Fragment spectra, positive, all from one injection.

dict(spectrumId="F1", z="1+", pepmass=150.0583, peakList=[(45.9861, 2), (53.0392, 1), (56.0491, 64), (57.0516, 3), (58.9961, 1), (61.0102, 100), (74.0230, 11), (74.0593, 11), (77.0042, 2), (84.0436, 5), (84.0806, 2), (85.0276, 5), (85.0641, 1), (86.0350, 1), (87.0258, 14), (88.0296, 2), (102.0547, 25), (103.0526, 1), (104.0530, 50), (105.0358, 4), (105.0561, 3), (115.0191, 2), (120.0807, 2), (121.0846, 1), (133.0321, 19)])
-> C5H11NO2S, seen as [M+H]+. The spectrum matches Methionine, CSCCC(N)C(=O)O (MSI level 2). Belongs to Organic acids and derivatives / Carboxylic acids and derivatives. It comes off at 100 s.
Peaks:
  56.0491 C3H6N+ (loss of C2H6O2S)
  61.0102 C2H5S+ (loss of C3H7NO2)
  74.0230 C2H4NO2+ (loss of C3H8S)
  74.0593 C3H8NO+ (loss of C2H4OS)
  84.0436 C4H6NO+ (loss of CH6OS)
  85.0276 C4H5O2+ (loss of CH7NS)
  87.0258 C4H7S+ (loss of CH5NO2)
  102.0547 C4H8NO2+ (loss of CH4S)
  104.0530 C4H10NS+ (loss of CH2O2)
  133.0321 C5H9O2S+ (loss of NH3)

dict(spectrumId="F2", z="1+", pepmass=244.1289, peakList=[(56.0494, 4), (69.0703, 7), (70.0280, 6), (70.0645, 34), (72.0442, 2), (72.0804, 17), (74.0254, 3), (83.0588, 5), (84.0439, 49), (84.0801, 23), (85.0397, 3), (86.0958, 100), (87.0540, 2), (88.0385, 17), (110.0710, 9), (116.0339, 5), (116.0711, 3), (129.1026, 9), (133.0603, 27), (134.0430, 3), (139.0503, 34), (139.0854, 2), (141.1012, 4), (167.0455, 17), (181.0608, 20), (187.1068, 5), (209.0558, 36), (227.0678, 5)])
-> Composition C10H18N3O4+; not identified further. It comes off at 100 s.
Peaks:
  69.0703 C5H9+ (loss of C5H9N3O4)
  70.0280 C3H4NO+ (loss of C7H14N2O3)
  70.0645 C4H8N+ (loss of C6H10N2O4)
  72.0804 C4H10N+ (loss of C6H8N2O4)
  84.0439 C4H6NO+ (loss of C6H12N2O3)
  84.0801 C5H10N+ (loss of C5H8N2O4)
  86.0958 C5H12N+ (loss of C5H6N2O4)
  88.0385 C3H6NO2+ (loss of C7H12N2O2)
  110.0710 C5H8N3+ (loss of C5H10O4)
  116.0339 C4H6NO3+ (loss of C6H12N2O)
  129.1026 C6H13N2O+ (loss of C4H5NO3)
  133.0603 C4H9N2O3+ (loss of C6H9NO)
  139.0503 C6H7N2O2+ (loss of C4H11NO2)
  167.0455 C7H7N2O3+ (loss of C3H11NO)
  181.0608 C8H9N2O3+ (loss of C2H9NO)

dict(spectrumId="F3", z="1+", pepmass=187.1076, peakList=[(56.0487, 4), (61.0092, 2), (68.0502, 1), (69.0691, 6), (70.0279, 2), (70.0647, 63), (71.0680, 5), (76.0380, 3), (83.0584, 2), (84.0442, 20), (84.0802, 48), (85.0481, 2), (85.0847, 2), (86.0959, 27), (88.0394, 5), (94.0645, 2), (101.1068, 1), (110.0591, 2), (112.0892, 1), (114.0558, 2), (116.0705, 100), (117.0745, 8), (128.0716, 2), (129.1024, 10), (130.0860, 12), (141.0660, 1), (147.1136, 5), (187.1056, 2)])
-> Composition C8H15N2O3+; not identified further. Class: Carboxylic acids and derivatives. It comes off at 101 s.
Peaks:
  69.0691 C5H9+ (loss of C3H6N2O3)
  70.0647 C4H8N+ (loss of C4H7NO3)
  84.0442 C4H6NO+ (loss of C4H9NO2)
  84.0802 C5H10N+ (loss of C3H5NO3)
  86.0959 C5H12N+ (loss of C3H3NO3)
  88.0394 C3H6NO2+ (loss of C5H9NO)
  116.0705 C5H10NO2+ (loss of C3H5NO)
  129.1024 C6H13N2O+ (loss of C2H2O2)
  130.0860 C6H12NO2+ (loss of C2H3NO)
  187.1056 precursor

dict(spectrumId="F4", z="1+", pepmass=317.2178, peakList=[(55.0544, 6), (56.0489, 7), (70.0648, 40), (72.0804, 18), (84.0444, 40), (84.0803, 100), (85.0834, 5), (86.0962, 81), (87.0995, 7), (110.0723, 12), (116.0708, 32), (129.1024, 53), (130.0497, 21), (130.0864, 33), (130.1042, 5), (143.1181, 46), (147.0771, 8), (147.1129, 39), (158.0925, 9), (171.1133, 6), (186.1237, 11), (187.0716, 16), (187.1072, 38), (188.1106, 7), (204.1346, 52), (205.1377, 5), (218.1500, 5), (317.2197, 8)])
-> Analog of leucylvalyllysine (CC(C)CC(N)C(=O)NC(C(=O)NC(CCCCN)C(=O)O)C(C)C); mass difference -42.0470, -C3H6. Ion C14H29N4O4+, neutral C14H28N4O4. The formula is firmer than the structure. It comes off at 105 s.
Peaks:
  70.0648 C4H8N+
  72.0804 C4H10N+
  84.0444 C4H6NO+
  84.0803 C5H10N+
  86.0962 C5H12N+
  116.0708 C5H10NO2+
  129.1024 C6H13N2O+ (loss of C8H16N2O3)
  130.0497 C5H8NO3+ (loss of C9H21N3O)
  130.0864 C6H12NO2+ (loss of C8H17N3O2)
  143.1181 C7H15N2O+ (loss of C7H14N2O3)
  147.0771 C5H11N2O3+ (loss of C9H18N2O)
  147.1129 C6H15N2O2+ (loss of C8H14N2O2)
  158.0925 C6H12N3O2+ (loss of C8H17NO2)
  171.1133 C8H15N2O2+ (loss of C6H14N2O2)
  186.1237 C8H16N3O2+ (loss of C6H13NO2)
  187.1072 C8H15N2O3+ (loss of C6H14N2O)
  204.1346 C8H18N3O3+ (loss of C6H11NO)
  218.1500 C9H20N3O3+ (loss of C5H9NO)
  317.2197 precursor

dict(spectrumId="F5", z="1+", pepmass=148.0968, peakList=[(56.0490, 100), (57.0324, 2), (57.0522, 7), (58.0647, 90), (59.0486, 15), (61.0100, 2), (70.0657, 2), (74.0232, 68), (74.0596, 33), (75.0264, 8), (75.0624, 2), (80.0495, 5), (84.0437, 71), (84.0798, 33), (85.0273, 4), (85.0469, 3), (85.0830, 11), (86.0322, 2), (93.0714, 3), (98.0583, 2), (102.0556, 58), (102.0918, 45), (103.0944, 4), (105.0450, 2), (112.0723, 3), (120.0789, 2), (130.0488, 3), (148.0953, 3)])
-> Composition C6H14NO3+; not identified further. Class: Carboxylic acids and derivatives. It comes off at 106 s.
Peaks:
  56.0490 C3H6N+ (loss of C3H8O3)
  58.0647 C3H8N+ (loss of C3H6O3)
  59.0486 C3H7O+ (loss of C3H7NO2)
  74.0232 C2H4NO2+ (loss of C4H10O)
  74.0596 C3H8NO+ (loss of C3H6O2)
  80.0495 C5H6N+ (loss of CH8O3)
  84.0437 C4H6NO+ (loss of C2H8O2)
  102.0556 C4H8NO2+ (loss of C2H6O)
  102.0918 C5H12NO+ (loss of CH2O2)
  148.0953 precursor

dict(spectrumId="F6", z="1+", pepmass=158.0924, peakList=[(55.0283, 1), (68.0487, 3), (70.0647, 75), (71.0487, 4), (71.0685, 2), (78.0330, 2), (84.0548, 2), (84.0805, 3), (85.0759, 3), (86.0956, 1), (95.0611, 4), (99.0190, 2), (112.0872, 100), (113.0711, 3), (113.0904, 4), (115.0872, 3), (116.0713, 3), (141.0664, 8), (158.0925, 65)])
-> Ion C6H12N3O2+, likely [M+H]+ of C6H11N3O2; structure open. Class: Carboxylic acids and derivatives. It comes off at 107 s.
Peaks:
  70.0647 C4H8N+ (loss of C2H4N2O2)
  71.0487 C4H7O+ (loss of C2H5N3O)
  95.0611 C5H7N2+ (loss of CH5NO2)
  112.0872 C5H10N3+ (loss of CH2O2)
  141.0664 C6H9N2O2+ (loss of NH3)
  158.0925 precursor
Chance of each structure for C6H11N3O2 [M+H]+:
  2-amino-5-(cyanoamino)pentanoic acid, N#CNCCCC(N)C(=O)O 0.30
  NC1=NCCCC(C(=O)O)N1 0.23
  2-amino-2-(propyliminomethylimino)acetic acid, CCCN=CN=C(N)C(=O)O 0.04
  none of these 0.43

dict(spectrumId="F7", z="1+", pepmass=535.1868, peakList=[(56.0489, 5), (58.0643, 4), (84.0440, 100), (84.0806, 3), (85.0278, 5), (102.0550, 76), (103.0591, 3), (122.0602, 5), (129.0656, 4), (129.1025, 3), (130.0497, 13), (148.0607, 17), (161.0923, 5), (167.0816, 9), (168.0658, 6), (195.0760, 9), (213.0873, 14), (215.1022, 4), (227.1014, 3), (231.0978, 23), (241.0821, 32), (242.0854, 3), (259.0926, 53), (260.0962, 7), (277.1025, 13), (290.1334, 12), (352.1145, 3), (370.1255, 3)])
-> Ion C20H31N4O13+, likely [M+H]+ of C20H30N4O13; structure open. It comes off at 108 s.
Peaks:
  56.0489 C3H6N+
  58.0643 C3H8N+
  84.0440 C4H6NO+
  85.0278 C4H5O2+
  102.0550 C4H8NO2+
  122.0602 C7H8NO+
  129.0656 C5H9N2O2+
  130.0497 C5H8NO3+
  148.0607 C5H10NO4+
  161.0923 C6H13N2O3+
  167.0816 C8H11N2O2+
  168.0658 C8H10NO3+
  195.0760 C9H11N2O3+
  213.0873 C9H13N2O4+
  231.0978 C9H15N2O5+
  241.0821 C10H13N2O5+
  259.0926 C10H15N2O6+
  277.1025 C10H17N2O7+
Chance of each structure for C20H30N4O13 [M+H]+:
  NC(CCC(=O)O)C(=O)NC(CCC(=O)O)C(=O)NC(CCC(=O)O)C(=O)NC(CCC(=O)O)C(=O)O (in silico) 0.12
  NC(CCC(=O)NC(CCC(=O)O)C(=O)NC(CCC(=O)NC(CCC(=O)O)C(=O)O)C(=O)O)C(=O)O 0.06
  NC(CCC(=O)O)C(=O)NC(CCC(=O)NC(CCC(=O)NC(CCC(=O)O)C(=O)O)C(=O)O)C(=O)O 0.03
  none of these 0.79

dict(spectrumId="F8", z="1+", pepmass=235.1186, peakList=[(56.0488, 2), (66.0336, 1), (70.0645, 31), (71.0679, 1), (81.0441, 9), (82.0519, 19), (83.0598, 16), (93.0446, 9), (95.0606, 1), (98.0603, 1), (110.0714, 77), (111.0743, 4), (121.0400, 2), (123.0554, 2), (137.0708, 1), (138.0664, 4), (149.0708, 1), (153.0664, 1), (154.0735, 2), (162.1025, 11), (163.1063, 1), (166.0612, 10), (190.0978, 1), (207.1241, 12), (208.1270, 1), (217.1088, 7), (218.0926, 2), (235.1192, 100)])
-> [M+H]+ of Cyclo(his-pro) (C11H14N4O2); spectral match. O=C1NC(Cc2cnc[nH]2)C(=O)N2CCCC12. Class: Organic acids and derivatives > Carboxylic acids and derivatives. It comes off at 108 s.
Peaks:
  56.0488 C3H6N+ (loss of C8H9N3O2)
  70.0645 C4H8N+ (loss of C7H7N3O2)
  81.0441 C4H5N2+ (loss of C7H10N2O2)
  83.0598 C4H7N2+ (loss of C7H8N2O2)
  93.0446 C5H5N2+ (loss of C6H10N2O2)
  95.0606 C5H7N2+ (loss of C6H8N2O2)
  98.0603 C5H8NO+ (loss of C6H7N3O)
  110.0714 C5H8N3+ (loss of C6H7NO2)
  121.0400 C6H5N2O+ (loss of C5H10N2O)
  123.0554 C6H7N2O+ (loss of C5H8N2O)
  137.0708 C7H9N2O+ (loss of C4H6N2O)
  138.0664 C6H8N3O+ (loss of C5H7NO)
  149.0708 C8H9N2O+ (loss of C3H6N2O)
  162.1025 C9H12N3+ (loss of C2H3NO2)
  166.0612 C7H8N3O2+ (loss of C4H7N)
  190.0978 C10H12N3O+ (loss of CH3NO)
  207.1241 C10H15N4O+ (loss of CO)
  217.1088 C11H13N4O+ (loss of H2O)
  235.1192 precursor

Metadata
Organism or sample type: Pseudomonas aeruginosa
Instrument: timsTOF Pro
Preparation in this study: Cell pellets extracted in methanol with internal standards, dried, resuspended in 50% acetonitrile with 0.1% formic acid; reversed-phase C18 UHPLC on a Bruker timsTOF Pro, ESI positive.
Study design: Clinical Pseudomonas aeruginosa isolates were grown in LB medium under standard conditions and their cell-pellet metabolomes profiled by untargeted LC-MS. Strains were grouped by virulence (Galleria mellonella model) and biofilm phenotype to find metabolites that distinguish virulent from avirulent strains.
Material: bacterial cell pellet
Medium: LB medium
Time: grown to OD600 about 2
Method: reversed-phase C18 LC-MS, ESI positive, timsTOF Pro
Extract: methanol
Strain: isolate ESP046
Title: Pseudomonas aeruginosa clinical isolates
